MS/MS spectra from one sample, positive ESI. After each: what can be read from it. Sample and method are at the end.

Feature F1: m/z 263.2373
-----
(57.0704 13) C4H9+
(67.0547 33) C5H7+
(79.0545 10) C6H7+
(81.0701 50) C6H9+
(83.0858 14) C6H11+
(91.8891 16)
(93.0699 13) C7H9+
(95.0857 54) C7H11+
(107.0857 12) C8H11+
(109.1015 42) C8H13+
(119.0859 18) C9H11+
(121.1014 27) C9H13+
(123.1172 20) C9H15+
(133.1017 19) C10H13+
(135.1172 19) C10H15+
(147.1172 24) C11H15+
(161.1327 19) C12H17+
(165.1641 15) C12H21+ (C6H10O lost)
(175.1488 14) C13H19+ (C5H12O lost)
(245.2269 51) C18H29+ (H2O lost)
(246.2299 12)
(263.2373 100) C18H31O+ precursor
-----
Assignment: Composition C18H31O+; not identified further. Estimated probability 1.00. Elutes at 5.6 min.

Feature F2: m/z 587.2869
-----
(91.8883 2)
(122.0606 5) C7H8NO+
(180.1023 40) C10H14NO2+
(271.1446 4)
(297.1241 4)
(299.1393 100) C17H19N2O3+
(300.1426 13)
(301.1553 20) C17H21N2O3+
(302.1588 3)
(303.1711 4) C17H23N2O3+
(464.2184 5) C26H30N3O5+
-----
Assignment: Likely formula C33H38N4O6 ([M+H]+, ion C33H39N4O6+). Likely class: Tetrapyrroles and derivatives. Estimated probability 0.98. Elutes at 5.6 min.
Candidates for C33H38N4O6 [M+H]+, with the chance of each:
C=CC1=C(C)C(=Cc2[nH]c(Cc3[nH]c(CC4NC(=O)C(C)=C4C=C)c(C)c3CCC(=O)O)c(CCC(=O)O)c2C)NC1=O 44%
not listed 56%

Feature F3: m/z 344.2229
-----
(69.0703 9) C5H9+
(84.0810 17) C5H10N+
(86.0966 88) C5H12N+
(87.0999 6)
(89.0598 2)
(95.0856 2)
(98.0966 12) C6H12N+
(105.0336 4) C7H5O+
(112.0759 19) C6H10NO+
(133.0862 3)
(135.0444 100) C8H7O2+
(136.0479 6)
(154.1228 3)
(163.0754 6) C10H11O2+
(164.0790 2)
(222.1854 8) C14H24NO+
(223.1888 2)
(241.1228 2)
(344.2226 90) C21H30NO3+ precursor
-----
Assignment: Composition C21H30NO3+; not identified further. Likely class: Benzodioxoles. Possibly formed in the source. Estimated probability 1.00. Elutes at 5.7 min.

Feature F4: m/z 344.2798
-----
(57.0704 5) C4H9+
(67.0546 5) C5H7+
(69.0703 12) C5H9+
(71.0859 5) C5H11+
(76.0396 100) C2H6NO2+
(81.0701 10) C6H9+
(83.0857 10) C6H11+
(86.0966 4) C5H12N+
(89.0598 8)
(90.0551 6) C3H8NO2+
(95.0856 10) C7H11+
(97.1013 10) C7H13+
(107.0857 5) C8H11+
(109.1015 6) C8H13+
(111.1171 5) C8H15+
(121.0650 6) C8H9O+
(121.1014 11) C9H13+
(135.0445 7) C8H7O2+
(135.1173 10) C10H15+
(149.1327 5) C11H17+
(233.2264 6) C17H29+
(326.2694 20) C19H36NO3+ (H2O lost)
-----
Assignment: Composition C19H38NO4+; not identified further. Estimated probability 1.00. Elutes at 5.8 min.

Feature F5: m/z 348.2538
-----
(57.0704 4) C4H9+
(71.0859 2) C5H11+
(95.0857 4) C7H11+
(120.0811 100) C8H10N+
(121.0844 11)
(131.0497 3) C9H7O+
(149.0599 2) C9H9O2+
(166.0865 78) C9H12NO2+
(167.0898 8)
-----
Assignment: Level 2: N-Dodecanoylphenylalanine | C21H33NO3 | [M+H]+ | CCCCCCCCCCCC(=O)NC(Cc1ccccc1)C(=O)O Chain, branch and double-bond positions are not determined. Elutes at 5.8 min.

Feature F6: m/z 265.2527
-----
(55.0548 26) C4H7+
(57.0704 19) C4H9+
(67.0546 25) C5H7+
(69.0702 59) C5H9+
(71.0859 10) C5H11+
(81.0701 49) C6H9+
(83.0857 50) C6H11+
(93.0700 19) C7H9+
(95.0856 53) C7H11+
(97.0649 9) C6H9O+
(97.1013 48) C7H13+
(107.0856 21) C8H11+
(109.1014 40) C8H13+
(111.1170 14) C8H15+
(121.1015 35) C9H13+
(123.1171 19) C9H15+
(135.1171 36) C10H15+
(149.1327 21) C11H17+
(163.1484 18) C12H19+
(177.1637 12) C13H21+ (C5H12O lost)
(247.2422 48) C18H31+ (H2O lost)
(265.2528 100) C18H33O+ precursor
-----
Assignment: Composition C18H33O+; not identified further. Likely class: Fatty Acyls. Estimated probability 1.00. Elutes at 5.9 min.

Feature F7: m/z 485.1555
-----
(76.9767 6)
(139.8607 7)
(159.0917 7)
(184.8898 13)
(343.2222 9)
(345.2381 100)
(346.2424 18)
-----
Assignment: No annotation. Elutes at 6.0 min.

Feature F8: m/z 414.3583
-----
(69.0701 2)
(86.0966 100) C5H12N+
(87.1000 5)
(89.0599 4)
(91.8890 3)
(95.0857 2)
(100.0759 11) C5H10NO+
(101.0598 3)
(115.0755 3)
(119.0860 10) C9H11+
(121.0650 2)
(121.1013 3)
(132.1023 93) C6H14NO2+
(133.1058 7)
(271.1543 3)
(345.2387 6)
(346.2415 38)
(347.2440 5)
(350.3426 3)
(396.3472 11) C24H46NO3+ (H2O lost)
(397.3506 2)
-----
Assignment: Composition C24H48NO4+; not identified further. Estimated probability 1.00. Elutes at 6.0 min.

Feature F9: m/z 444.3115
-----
(57.0705 4)
(72.9990 5)
(81.0701 7) C6H9+
(90.9767 24)
(91.0543 6) C7H7+
(95.0857 9) C7H11+
(99.0441 5)
(109.1016 7) C8H13+
(119.0494 12) C8H7O+
(123.0804 7)
(130.0656 6)
(135.1175 8)
(136.0762 100) C8H10NO+
(165.0549 69) C9H9O3+
(165.0913 12)
(166.0583 8)
(182.0816 90) C9H12NO3+
(406.4915 6)
-----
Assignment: Tentative: FA 18:2 amide of tyrosine (C27H41NO4, [M+H]+). Elutes at 6.0 min.

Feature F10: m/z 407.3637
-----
(72.0447 4) C3H6NO+
(81.0186 5)
(86.0966 42) C5H12N+
(90.9767 8)
(95.0494 3)
(99.0440 4) C5H7O2+
(128.1074 51) C7H14NO+
(129.1109 4)
(145.1339 100) C7H17N2O+
(146.1369 7)
(269.8701 4)
(272.9454 4)
(308.3126 5)
(355.6787 4)
(362.3609 4)
(365.3521 6)
(407.3631 21) C25H47N2O2+ precursor
-----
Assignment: Likely formula C25H46N2O2 ([M+H]+, ion C25H47N2O2+). Estimated probability 0.94. Elutes at 6.1 min.

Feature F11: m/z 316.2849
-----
(57.0704 44) C4H9+
(62.9822 23)
(67.0546 15) C5H7+
(69.0702 35) C5H9+
(71.0859 50) C5H11+
(81.0701 49) C6H9+
(83.0857 39) C6H11+
(95.0856 27) C7H11+
(97.1013 43) C7H13+
(107.0859 14) C8H11+
(109.1014 25) C8H13+
(111.1170 26) C8H15+
(121.1016 11) C9H13+
(123.1170 22) C9H15+
(133.1018 12) C10H13+
(141.1278 44) C9H17O+
(245.2261 29) C18H29+ (H9NO3 lost)
(253.2531 14) C17H33O+ (CH5NO2 lost)
(263.2372 28) C18H31O+ (2 H2O + NH3 lost)
(281.2480 21) C18H33O2+ (H2O + NH3 lost)
(299.2582 100) C18H35O3+ (NH3 lost)
(300.2615 22)
-----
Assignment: Composition C18H38NO3+; not identified further. Estimated probability 1.00. Elutes at 6.1 min.

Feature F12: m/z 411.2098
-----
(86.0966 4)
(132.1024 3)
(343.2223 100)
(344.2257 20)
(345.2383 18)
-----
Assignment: No annotation. Elutes at 6.1 min.

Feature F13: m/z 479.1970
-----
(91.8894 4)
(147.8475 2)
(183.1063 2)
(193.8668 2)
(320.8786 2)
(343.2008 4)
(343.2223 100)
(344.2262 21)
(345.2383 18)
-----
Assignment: No annotation. Elutes at 6.1 min.

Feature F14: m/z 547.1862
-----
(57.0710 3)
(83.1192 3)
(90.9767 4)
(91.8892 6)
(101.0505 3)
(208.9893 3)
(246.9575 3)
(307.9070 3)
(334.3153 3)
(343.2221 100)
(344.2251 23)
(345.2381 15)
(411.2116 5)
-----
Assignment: Not annotated. Elutes at 6.1 min.

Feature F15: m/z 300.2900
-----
(57.0704 6) C4H9+
(62.0605 100) C2H8NO+
(63.0639 2)
(71.0859 6) C5H11+
(81.0701 3) C6H9+
(83.0858 2) C6H11+
(85.1014 3) C6H13+
(95.0856 4) C7H11+
(282.2792 3) C18H36NO+ (H2O lost)
(283.2632 10) C18H35O2+ (NH3 lost)
(300.2900 16) C18H38NO2+ precursor
-----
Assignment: Neutral formula C18H37NO2 ([M+H]+); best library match Palmitoylethanolamide, SMILES CCCCCCCCCCCCCCCC(=O)NCCO. In shorthand, NAE 16:0. Chain, branch and double-bond positions are not determined. Elutes at 6.2 min.

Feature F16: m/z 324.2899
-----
(55.0548 3)
(57.0704 2)
(62.0605 100) C2H8NO+
(67.0547 4)
(69.0703 8) C5H9+
(79.0546 2)
(81.0700 4) C6H9+
(83.0857 4) C6H11+
(90.9767 2)
(91.8885 2)
(93.0700 3)
(95.0857 10) C7H11+
(107.0857 2)
(109.1015 3)
(121.1015 3)
(135.1172 4)
(184.8896 5)
(308.2958 3)
(309.2792 5)
(324.2903 3) C20H38NO2+ precursor
-----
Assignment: Lipid NAE 18:2 (C20H37NO2, [M+H]+); chains and positions are not fixed. Estimated probability 0.96. Elutes at 6.3 min.

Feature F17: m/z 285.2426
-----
(57.0704 33) C4H9+
(67.0546 22) C5H7+
(69.0703 45) C5H9+
(80.9480 44)
(81.0701 44) C6H9+
(82.9451 21)
(83.0857 35) C6H11+
(85.1013 100) C6H13+
(90.9767 17)
(95.0857 44) C7H11+
(97.1013 39) C7H13+
(107.0857 28) C8H11+
(109.1014 32) C8H13+
(111.1172 25) C8H15+
(113.0963 79) C7H13O+
(123.1171 17) C9H15+
(133.1017 25) C10H13+
(135.1172 17) C10H15+
(217.1949 43) C16H25+ (CH8O3 lost)
(235.2059 29) C16H27O+ (CH6O2 lost)
(253.2162 17) C16H29O2+ (CH4O lost)
(271.2267 81) C16H31O3+ (CH2 lost)
-----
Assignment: Likely formula C17H32O3 ([M+H]+, ion C17H33O3+). Estimated probability 0.87. Elutes at 6.3 min.
Candidates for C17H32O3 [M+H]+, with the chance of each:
methyl 12-oxohexadecanoate, CCCCC(=O)CCCCCCCCCCC(=O)OC 10%
methyl 11-oxohexadecanoate, CCCCCC(=O)CCCCCCCCCC(=O)OC 3%
not listed 87%

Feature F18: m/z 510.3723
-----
(69.0702 3) C5H9+
(81.0701 6) C6H9+
(83.0857 3) C6H11+
(90.9767 2)
(95.0856 7) C7H11+
(97.1013 2) C7H13+
(105.0700 3) C8H9+
(107.0856 3) C8H11+
(109.1014 6) C8H13+
(121.1015 2) C9H13+
(123.1171 3) C9H15+
(135.1173 6) C10H15+
(142.0267 100) C2H9NO4P+
(143.0299 2)
(147.1171 11) C11H15+
(149.1328 4) C11H17+
(161.1326 9) C12H17+
(175.1483 4) C13H19+
(215.1797 3) C16H23+
(243.2111 2) C18H27+
(369.3517 16) C27H45+ (piece *C1CCC2(C)C(=CCC3C2CCC2(C)C(C(C)CCCC(C)C)CCC32)C1)
(370.3550 6)
-----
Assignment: [M+H]+ of C29H52NO4P; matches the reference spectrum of CC(C)CCCC(C)C1CCC2C3CC=C4CC(OP(=O)(O)OCCN)CCC4(C)C3CCC12C. Elutes at 6.3 min.

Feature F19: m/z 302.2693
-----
(57.0704 13) C4H9+
(69.0703 18) C5H9+
(81.0701 13) C6H9+
(83.0858 14) C6H11+
(85.1013 37) C6H13+
(90.9767 14)
(95.0856 17) C7H11+
(97.1013 20) C7H13+
(109.1015 11) C8H13+
(111.1171 9) C8H15+
(113.0963 39) C7H13O+
(123.1171 16) C9H15+
(133.1016 11) C10H13+
(147.1173 11) C11H15+
(217.1953 19) C16H25+ (CH11NO3 lost)
(225.2215 8) C15H29O+ (C2H7NO2 lost)
(235.2056 18) C16H27O+ (CH9NO2 lost)
(271.2269 100) C16H31O3+ (CH5N lost)
(272.2300 14)
(285.2426 15) C17H33O3+ (NH3 lost)
(287.0262 9)
(289.0239 7)
-----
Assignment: Composition C17H36NO3+; not identified further. Estimated probability 1.00. Elutes at 6.3 min.

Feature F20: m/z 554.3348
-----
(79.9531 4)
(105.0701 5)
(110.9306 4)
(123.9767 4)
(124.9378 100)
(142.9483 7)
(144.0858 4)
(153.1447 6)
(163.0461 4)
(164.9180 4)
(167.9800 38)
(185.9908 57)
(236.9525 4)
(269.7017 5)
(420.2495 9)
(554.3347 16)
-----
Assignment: Not annotated. Elutes at 6.3 min.

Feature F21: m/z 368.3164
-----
(50.0372 4)
(57.9555 5)
(60.9135 4)
(67.0546 6) C5H7+
(68.9260 4)
(69.0702 5) C5H9+
(80.9480 11)
(81.0700 6) C6H9+
(86.0602 11) C4H8NO+
(86.0966 55) C5H12N+
(90.9767 12)
(95.0857 7) C7H11+
(96.9219 10)
(100.0758 100) C5H10NO+
(101.0793 7)
(107.9669 6)
(115.0755 16) C6H11O2+
(129.9479 5)
(132.1023 74) C6H14NO2+
(142.1230 47) C8H16NO+
(184.8889 9)
-----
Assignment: Likely formula C22H41NO3 ([M+H]+, ion C22H42NO3+). Estimated probability 0.90. Elutes at 6.5 min.

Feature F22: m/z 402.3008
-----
(80.9481 4)
(81.0702 8) C6H9+
(83.0857 3) C6H11+
(90.9768 6)
(98.0768 3)
(120.0811 100) C8H10N+
(121.0651 4)
(121.0838 3)
(122.0684 5)
(127.0547 4)
(130.1421 3)
(151.1280 3)
(153.8071 3)
(166.0865 69) C9H12NO2+
(167.0900 5)
(189.1245 3)
-----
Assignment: Lipid FA 16:1 amide of phenylalanine (C25H39NO3, [M+H]+), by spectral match. Elutes at 6.5 min.

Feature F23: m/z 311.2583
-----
(67.0547 47) C5H7+
(69.0703 42) C5H9+
(71.0858 38) C5H11+
(79.0545 19) C6H7+
(81.0701 88) C6H9+
(90.9768 40)
(93.0700 44) C7H9+
(95.0856 79) C7H11+
(97.1013 22) C7H13+
(99.0805 35) C6H11O+
(107.0857 24) C8H11+
(107.9671 28)
(109.1014 49) C8H13+
(121.1014 73) C9H13+
(123.1171 25) C9H15+
(135.1173 22) C10H15+
(139.1123 44) C9H15O+
(147.1170 28) C11H15+
(184.8892 50)
(261.2221 43) C18H29O+ (CH6O2 lost)
(279.2319 100) C18H31O2+ (CH4O lost)
(280.2359 24)
-----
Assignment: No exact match. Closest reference: FA 18:2;O ([M+H]+ 297.2424), shifted by +14.0157 (+CH2). Formula C19H34O3, [M+H]+. The formula is firmer than the structure. Elutes at 6.5 min.

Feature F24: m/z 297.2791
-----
(55.0547 34) C4H7+
(57.0704 69) C4H9+
(67.0546 37) C5H7+
(69.0702 100) C5H9+
(71.0859 51) C5H11+
(81.0701 80) C6H9+
(83.0857 87) C6H11+
(85.1013 32) C6H13+
(93.0700 41) C7H9+
(95.0856 82) C7H11+
(97.0649 33) C6H9O+
(97.1013 79) C7H13+
(107.0856 47) C8H11+
(109.1014 52) C8H13+
(111.0806 27) C7H11O+
(111.1170 41) C8H15+
(121.1014 82) C9H13+
(135.1171 86) C10H15+
(149.1327 61) C11H17+
(163.1482 33) C12H19+
(247.2421 89) C18H31+ (CH6O2 lost)
(265.2527 60) C18H33O+ (CH4O lost)
-----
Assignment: Composition C19H37O2+; not identified further. Estimated probability 1.00. Elutes at 6.7 min.

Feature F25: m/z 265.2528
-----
(55.0548 12) C4H7+
(57.0704 17) C4H9+
(67.0546 29) C5H7+
(69.0702 36) C5H9+
(71.0859 12) C5H11+
(81.0701 40) C6H9+
(83.0857 39) C6H11+
(93.0700 20) C7H9+
(95.0856 50) C7H11+
(97.0650 14) C6H9O+
(97.1013 41) C7H13+
(98.9843 13)
(107.0857 20) C8H11+
(109.1014 37) C8H13+
(111.1170 11) C8H15+
(121.1015 54) C9H13+
(135.1171 45) C10H15+
(137.1330 10) C10H17+
(149.1326 30) C11H17+
(163.1483 17) C12H19+
(247.2423 57) C18H31+ (H2O lost)
(265.2529 100) C18H33O+ precursor
-----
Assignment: Composition C18H33O+; not identified further. Estimated probability 1.00. May be an in-source fragment of F24. Elutes at 6.7 min.

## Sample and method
Organism or sample type: Homo sapiens
MS platform: Q Exactive
Preparation in this study: Fecal samples analysed by untargeted LC-MS on a Q Exactive.
Run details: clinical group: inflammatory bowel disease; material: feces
Dataset: IBD Stool Samples Metabolomics
